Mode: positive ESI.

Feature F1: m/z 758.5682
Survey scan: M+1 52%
[[184.074, 100] [C5H15NO4P+], [91.950, 4], [528.685, 4], [70.900, 3]]
Ion C42H81NO8P+, likely [M+H]+ of C42H80NO8P; structure open. Class: Glycerophospholipids. Observed at 18.8 min. Collision energy 27.5.

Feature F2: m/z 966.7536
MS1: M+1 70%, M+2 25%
[[81.070, 100] [C6H9+], [621.490, 87] [C41H65O4+], [93.070, 78] [C7H9+], [91.055, 76] [C7H7+], [67.055, 75] [C5H7+], [95.086, 73] [C7H11+], [131.086, 63] [C10H11+], [121.102, 61] [C9H13+], [119.086, 55] [C9H11+], [79.054, 53] [C6H7+], [105.070, 51] [C8H9+], [145.101, 46] [C11H13+], [107.086, 45] [C8H11+], [83.086, 45] [C6H11+], [133.102, 38] [C10H13+], [117.070, 38] [C9H9+], [135.117, 38] [C10H15+], [109.101, 37] [C8H13+], [159.117, 37] [C12H15+], [69.070, 33] [C5H9+], [129.070, 27] [C10H9+], [143.086, 25] [C11H11+], [185.133, 25] [C14H17+], [157.102, 23] [C12H13+], [171.117, 22] [C13H15+], [169.102, 21] [C13H13+], [149.133, 20] [C11H17+], [97.102, 20] [C7H13+]]
Lipid: TG 60:13 (C63H96O6, [M+NH4]+). Observed at 18.8 min. Collision energy 27.5.

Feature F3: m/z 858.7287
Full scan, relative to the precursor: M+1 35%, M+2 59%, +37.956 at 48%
[[184.074, 100] [C5H15NO4P+], [91.950, 20], [140.061, 5], [429.675, 5], [639.354, 5], [224.228, 4], [780.676, 4], [289.266, 4], [155.971, 4], [96.010, 4], [110.026, 4]]
Level 3: PC O-42:1 | C50H100NO7P | [M+H]+. Observed at 19.0 min. Collision energy 27.5.

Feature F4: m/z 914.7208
[[95.086, 100] [C7H11+], [81.070, 85] [C6H9+], [109.102, 80] [C8H13+], [121.102, 74] [C9H13+], [135.117, 62] [C10H15+], [67.055, 57] [C5H7+], [69.070, 54] [C5H9+], [615.498, 53], [603.533, 52], [83.086, 47] [C6H11+], [93.070, 43] [C7H9+], [97.102, 41] [C7H13+], [107.086, 38] [C8H11+], [91.949, 34], [265.253, 34], [131.086, 32] [C10H11+], [259.206, 31], [133.102, 30] [C10H13+], [119.086, 30] [C9H11+], [145.101, 29] [C11H13+], [91.055, 28] [C7H7+], [123.117, 26] [C9H15+], [147.117, 26] [C11H15+], [149.133, 25] [C11H17+], [91.955, 24], [597.486, 22], [99.081, 22] [C6H11O+], [241.196, 21] [C18H25+]]
Composition C57H97NNaO6+; not identified further. This ion alone may not settle the call. Observed at 18.8 min. Collision energy 27.5.

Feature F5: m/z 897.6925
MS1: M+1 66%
[[897.698, 100] [precursor], [643.472, 19], [595.473, 16], [617.454, 13], [573.491, 11], [95.086, 8] [C7H11+], [81.070, 7] [C6H9+], [91.951, 6], [325.216, 5], [621.491, 5], [83.086, 4] [C6H11+], [67.055, 4] [C5H7+], [619.475, 4], [69.070, 4] [C5H9+], [337.276, 4] [C21H37O3+], [121.102, 4] [C9H13+], [109.102, 4] [C8H13+], [107.086, 3] [C8H11+], [311.260, 3] [C19H35O3+], [123.118, 3] [C9H15+], [593.456, 3], [135.118, 3] [C10H15+], [93.070, 3] [C7H9+], [105.070, 3] [C8H9+], [119.086, 2] [C9H11+], [571.475, 2], [97.102, 2] [C7H13+], [117.071, 2] [C9H9+]]
Ion C57H94NaO6+, likely [M+Na]+ of C57H94O6; structure open. Class: Glycerolipids. Observed at 19.0 min. Collision energy 27.5.

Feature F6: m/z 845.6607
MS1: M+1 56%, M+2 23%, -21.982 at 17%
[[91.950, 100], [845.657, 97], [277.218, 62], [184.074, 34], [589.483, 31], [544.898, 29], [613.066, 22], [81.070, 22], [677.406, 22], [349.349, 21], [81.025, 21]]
Unassigned. Observed at 18.8 min. Collision energy 27.5.

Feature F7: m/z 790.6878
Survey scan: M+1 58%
[[493.427, 100] [C31H57O4+], [95.086, 54] [C7H11+], [491.408, 49] [C31H55O4+], [81.070, 47] [C6H9+], [91.953, 32], [519.439, 32] [C33H59O4+], [601.519, 31] [C39H69O4+], [573.490, 31] [C37H65O4+], [109.102, 30] [C8H13+], [184.074, 29], [67.054, 28] [C5H7+], [71.086, 28] [C5H11+], [83.086, 27] [C6H11+], [155.144, 23] [C10H19O+], [121.101, 23] [C9H13+], [547.468, 22], [57.070, 19] [C4H9+], [69.070, 17] [C5H9+], [97.102, 17] [C7H13+], [149.132, 16] [C11H17+], [383.756, 15], [209.148, 14], [137.133, 14] [C10H17+], [183.174, 13] [C12H23O+], [55.055, 13] [C4H7+], [107.114, 12], [208.012, 11], [111.118, 11] [C8H15+]]
Lipid: TG 46:3 (C49H88O6, [M+NH4]+). Observed at 18.9 min. Collision energy 27.5.

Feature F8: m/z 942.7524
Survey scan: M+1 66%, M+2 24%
[[81.070, 100] [C6H9+], [95.086, 89] [C7H11+], [93.070, 70] [C7H9+], [67.055, 68] [C5H7+], [337.275, 60] [C21H37O3+], [91.054, 58] [C7H7+], [119.086, 55] [C9H11+], [107.086, 52] [C8H11+], [133.102, 51] [C10H13+], [121.102, 49] [C9H13+], [105.070, 48] [C8H9+], [79.054, 45] [C6H7+], [131.086, 44] [C10H11+], [597.490, 40] [C39H65O4+], [109.102, 36] [C8H13+], [117.070, 33] [C9H9+], [135.117, 31] [C10H15+], [203.180, 29] [C15H23+], [145.101, 28] [C11H13+], [147.118, 26] [C11H15+], [161.133, 26] [C12H17+], [123.117, 23] [C9H15+], [201.164, 23] [C15H21+], [69.070, 21] [C5H9+], [157.102, 21] [C12H13+], [159.117, 21] [C12H15+], [175.149, 19] [C13H19+], [83.086, 17] [C6H11+]]
Ion C61H100NO6+, likely [M+NH4]+ of C61H96O6; structure open. Class: Glycerolipids. Observed at 18.9 min. Collision energy 27.5.

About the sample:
Sample origin: Mus musculus
MS platform: Thermo Q Exactive Orbitrap
Study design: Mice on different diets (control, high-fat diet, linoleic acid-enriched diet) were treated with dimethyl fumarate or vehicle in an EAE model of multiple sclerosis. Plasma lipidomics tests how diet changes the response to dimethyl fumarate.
Sample metadata: medium: control diet; treatment: vehicle; material: blood plasma; chromatography: Reversed phase; Thermo Acclaim C30 (150 x 2.1mm,3um)
Dataset: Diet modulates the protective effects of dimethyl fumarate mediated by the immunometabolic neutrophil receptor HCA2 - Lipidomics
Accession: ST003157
